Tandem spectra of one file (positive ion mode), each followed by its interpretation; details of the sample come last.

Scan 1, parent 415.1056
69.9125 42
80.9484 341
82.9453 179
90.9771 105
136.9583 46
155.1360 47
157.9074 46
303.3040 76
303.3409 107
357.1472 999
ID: Not annotated. tR 804 s.

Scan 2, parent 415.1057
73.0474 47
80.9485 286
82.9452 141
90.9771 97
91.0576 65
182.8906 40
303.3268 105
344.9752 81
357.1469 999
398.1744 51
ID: Not annotated. tR 791 s.

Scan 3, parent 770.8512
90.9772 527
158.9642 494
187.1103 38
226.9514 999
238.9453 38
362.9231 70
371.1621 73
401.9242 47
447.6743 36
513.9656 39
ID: Unknown. tR 803 s.

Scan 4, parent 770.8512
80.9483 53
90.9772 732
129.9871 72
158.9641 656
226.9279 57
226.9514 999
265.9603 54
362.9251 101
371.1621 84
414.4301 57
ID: No annotation. tR 809 s.

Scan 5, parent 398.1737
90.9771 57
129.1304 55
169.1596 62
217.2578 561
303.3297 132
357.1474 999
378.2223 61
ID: No annotation. tR 716 s.

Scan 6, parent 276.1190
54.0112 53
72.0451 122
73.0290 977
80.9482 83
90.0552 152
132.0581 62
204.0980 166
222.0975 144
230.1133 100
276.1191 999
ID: Composition C10H18N3O6+; not identified further. tR 749 s.
Annotated peaks: 72.0451 C3H6NO+; 73.0290 C3H5O2+; 90.0552 C3H8NO2+ loss of C7H10N2O4; 204.0980 C7H14N3O4+ loss of C3H4O2; 222.0975 C8H16NO6+ loss of C2H2N2; 230.1133 C9H16N3O4+ loss of CH2O2; 276.1191 precursor

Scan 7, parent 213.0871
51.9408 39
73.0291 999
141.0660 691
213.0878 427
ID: C9H13N2O4+; most likely C9H12N2O4 as [M+H]+. No structure assigned. tR 735 s.
Annotated peaks: 73.0291 C3H5O2+ loss of C6H8N2O2; 141.0660 C6H9N2O2+ loss of C3H4O2; 213.0878 precursor

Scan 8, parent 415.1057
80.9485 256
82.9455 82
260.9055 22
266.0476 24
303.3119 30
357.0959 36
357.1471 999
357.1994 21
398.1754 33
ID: No confident match or formula. tR 742 s.

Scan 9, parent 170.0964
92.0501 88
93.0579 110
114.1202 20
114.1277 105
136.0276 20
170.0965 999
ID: Composition C12H12N+; not identified further. Class: Benzene and substituted derivatives. tR 758 s.
Annotated peaks: 92.0501 C6H6N+ loss of C6H6; 93.0579 C6H7N+•; 170.0965 precursor

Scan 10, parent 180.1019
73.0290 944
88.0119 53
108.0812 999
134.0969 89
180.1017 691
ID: Composition C10H14NO2+; not identified further. tR 744 s.
Annotated peaks: 73.0290 C3H5O2+ loss of C7H9N; 108.0812 C7H10N+ loss of C3H4O2; 134.0969 C9H12N+ loss of CH2O2; 180.1017 precursor
Ranked candidates for C10H13NO2 [M+H]+: 3-hydroxy-N-(4-methylphenyl)propanamide, Cc1ccc(NC(=O)CCO)cc1: 0.07; 5-(3-hydroxypropionyl)-2,3-dihydro-1H-pyrrolizine, O=C(CCO)c1ccc2n1CCC2: 0.03; other: 0.90

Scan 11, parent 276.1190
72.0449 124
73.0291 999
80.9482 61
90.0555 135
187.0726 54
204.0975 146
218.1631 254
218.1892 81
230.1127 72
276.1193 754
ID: Composition C10H18N3O6+; not identified further. tR 715 s.
Annotated peaks: 72.0449 C3H6NO+; 73.0291 C3H5O2+; 90.0555 C3H8NO2+ loss of C7H10N2O4; 187.0726 C7H11N2O4+ loss of C3H7NO2; 204.0975 C7H14N3O4+ loss of C3H4O2; 276.1193 precursor

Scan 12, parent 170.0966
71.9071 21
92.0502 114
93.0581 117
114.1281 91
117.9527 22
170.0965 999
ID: Composition C12H12N+; not identified further. Class: Benzene and substituted derivatives. tR 724 s.
Annotated peaks: 92.0502 C6H6N+ loss of C6H6; 93.0581 C6H7N+•; 170.0965 precursor

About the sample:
Source given for the study: environmental samples
Mass spectrometer: Q Exactive
Preparation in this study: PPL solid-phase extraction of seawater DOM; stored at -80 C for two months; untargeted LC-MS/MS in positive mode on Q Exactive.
Study design: Marine dissolved organic matter was solid-phase extracted (PPL) from seawater samples collected during the EXPORTS field campaign, including CTD casts and shipboard incubation experiments.
Setting: shipboard incubation experiment
Material: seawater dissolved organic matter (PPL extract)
Method: LC-MS/MS positive mode, Q Exactive
Data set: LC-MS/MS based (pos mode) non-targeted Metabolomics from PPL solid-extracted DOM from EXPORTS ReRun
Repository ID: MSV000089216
